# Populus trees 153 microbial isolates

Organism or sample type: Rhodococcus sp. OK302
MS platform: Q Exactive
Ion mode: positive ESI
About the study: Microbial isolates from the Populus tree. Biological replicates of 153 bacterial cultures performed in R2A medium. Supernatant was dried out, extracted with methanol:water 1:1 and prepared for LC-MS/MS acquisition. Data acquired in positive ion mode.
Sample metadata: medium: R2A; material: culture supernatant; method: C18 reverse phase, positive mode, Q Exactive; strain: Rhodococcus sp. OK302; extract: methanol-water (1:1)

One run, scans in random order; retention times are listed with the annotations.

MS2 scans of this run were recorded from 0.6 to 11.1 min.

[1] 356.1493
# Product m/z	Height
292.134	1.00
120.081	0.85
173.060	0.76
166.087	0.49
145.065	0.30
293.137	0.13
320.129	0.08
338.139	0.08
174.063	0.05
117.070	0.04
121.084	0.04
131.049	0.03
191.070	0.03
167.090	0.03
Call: C20H22NO5+; most likely C20H21NO5 as [M+H]+. No structure assigned. Confidence 1.00. Eluted at 4.95 min.
Chance of each structure for C20H21NO5 [M+H]+: O=C(O)CC(Cc1ccccc1)C(=O)NC(Cc1ccccc1)C(=O)O (in silico) (0.07) | O=C(CC(Cc1ccccc1)C(=O)O)NC(Cc1ccccc1)C(=O)O (in silico) (0.05) | something else (0.88)
Peak formulas, by exact mass: 117.070 C9H9+ | 145.065 C10H9O+ | 166.087 C9H12NO2+ (C11H10O3 lost) | 173.060 C11H9O2+ (C9H13NO3 lost) | 292.134 C19H18NO2+ (CH2O2 + H2O lost) | 320.129 C20H18NO3+ (2 H2O lost) | 338.139 C20H20NO4+ (H2O lost)

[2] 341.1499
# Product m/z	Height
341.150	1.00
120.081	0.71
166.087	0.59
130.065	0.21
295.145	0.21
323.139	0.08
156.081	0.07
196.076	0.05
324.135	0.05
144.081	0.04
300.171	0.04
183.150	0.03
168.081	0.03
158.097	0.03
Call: Ion formula C19H21N2O4+; adduct and structure open. Confidence 0.99. Eluted at 3.68 min.
Peak formulas, by exact mass: 130.065 C9H8N+ | 144.081 C10H10N+ (C9H11NO4 lost) | 156.081 C11H10N+ (C8H11NO4 lost) | 166.087 C9H12NO2+ (C10H9NO2 lost) | 168.081 C12H10N+ (C7H11NO4 lost) | 196.076 C13H10NO+ (C6H11NO3 lost) | 295.145 C18H19N2O2+ (CH2O2 lost) | 323.139 C19H19N2O3+ (H2O lost) | 341.150 precursor

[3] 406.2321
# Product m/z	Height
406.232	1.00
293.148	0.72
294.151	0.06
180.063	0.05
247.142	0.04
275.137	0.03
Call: C19H33N3NaO5+; most likely C19H33N3O5 as [M+Na]+. No structure assigned. Confidence 0.96. Eluted at 3.58 min.
Peak formulas, by exact mass: 180.063 C7H11NNaO3+ | 247.142 C12H20N2NaO2+ (C7H13NO3 lost) | 275.137 C13H20N2NaO3+ (C6H13NO2 lost) | 293.148 C13H22N2NaO4+ (C6H11NO lost) | 406.232 precursor

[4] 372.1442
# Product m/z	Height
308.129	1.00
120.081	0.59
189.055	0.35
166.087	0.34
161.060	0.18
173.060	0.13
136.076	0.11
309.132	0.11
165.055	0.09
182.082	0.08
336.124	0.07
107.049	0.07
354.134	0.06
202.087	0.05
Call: C20H22NO6+; most likely C20H21NO6 as [M+H]+. No structure assigned. Confidence 1.00. Eluted at 3.75 min.
Peak formulas, by exact mass: 107.049 C7H7O+ | 136.076 C8H10NO+ | 161.060 C10H9O2+ | 165.055 C9H9O3+ | 166.087 C9H12NO2+ | 173.060 C11H9O2+ (C9H13NO4 lost) | 182.082 C9H12NO3+ (C11H10O3 lost) | 189.055 C11H9O3+ (C9H13NO3 lost) | 202.087 C12H12NO2+ (C8H10O4 lost) | 308.129 C19H18NO3+ (CH2O2 + H2O lost) | 336.124 C20H18NO4+ (2 H2O lost) | 354.134 C20H20NO5+ (H2O lost)

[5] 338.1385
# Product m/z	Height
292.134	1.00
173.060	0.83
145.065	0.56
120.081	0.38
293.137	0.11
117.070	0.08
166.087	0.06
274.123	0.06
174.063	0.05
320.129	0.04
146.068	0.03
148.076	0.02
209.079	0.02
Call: Ion formula C20H20NO4+; adduct and structure open. Likely class: Carboxylic acids and derivatives. Confidence 1.00. Eluted at 4.69 min.
Peak formulas, by exact mass: 117.070 C9H9+ | 145.065 C10H9O+ (C10H11NO3 lost) | 166.087 C9H12NO2+ (C11H8O2 lost) | 173.060 C11H9O2+ (C9H11NO2 lost) | 274.123 C19H16NO+ (CH2O2 + H2O lost) | 292.134 C19H18NO2+ (CH2O2 lost)

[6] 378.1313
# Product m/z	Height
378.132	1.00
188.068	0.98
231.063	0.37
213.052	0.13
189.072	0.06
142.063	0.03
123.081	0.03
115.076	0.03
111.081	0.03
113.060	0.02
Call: C20H21NNaO5+; most likely C20H21NO5 as [M+Na]+. No structure assigned. Confidence 0.96. Eluted at 4.95 min.
Peak formulas, by exact mass: 188.068 C9H11NNaO2+ (C11H10O3 lost) | 213.052 C11H10NaO3+ (C9H11NO2 lost) | 231.063 C11H12NaO4+ (C9H9NO lost) | 378.132 precursor

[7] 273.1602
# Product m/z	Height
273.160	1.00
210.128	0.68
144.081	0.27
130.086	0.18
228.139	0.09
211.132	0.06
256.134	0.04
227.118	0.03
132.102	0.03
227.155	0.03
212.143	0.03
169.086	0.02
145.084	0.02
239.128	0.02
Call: C16H21N2O2+; most likely C16H20N2O2 as [M+H]+. No structure assigned. Confidence 0.97. Eluted at 3.62 min.
Peak formulas, by exact mass: 130.086 C6H12NO2+ (C10H9N lost) | 132.102 C6H14NO2+ (C10H7N lost) | 144.081 C10H10N+ (C6H11NO2 lost) | 210.128 C15H16N+ (CH5NO2 lost) | 227.118 C14H15N2O+ (C2H6O lost) | 227.155 C15H19N2+ (CH2O2 lost) | 228.139 C15H18NO+ (CH3NO lost) | 256.134 C16H18NO2+ (NH3 lost) | 273.160 precursor
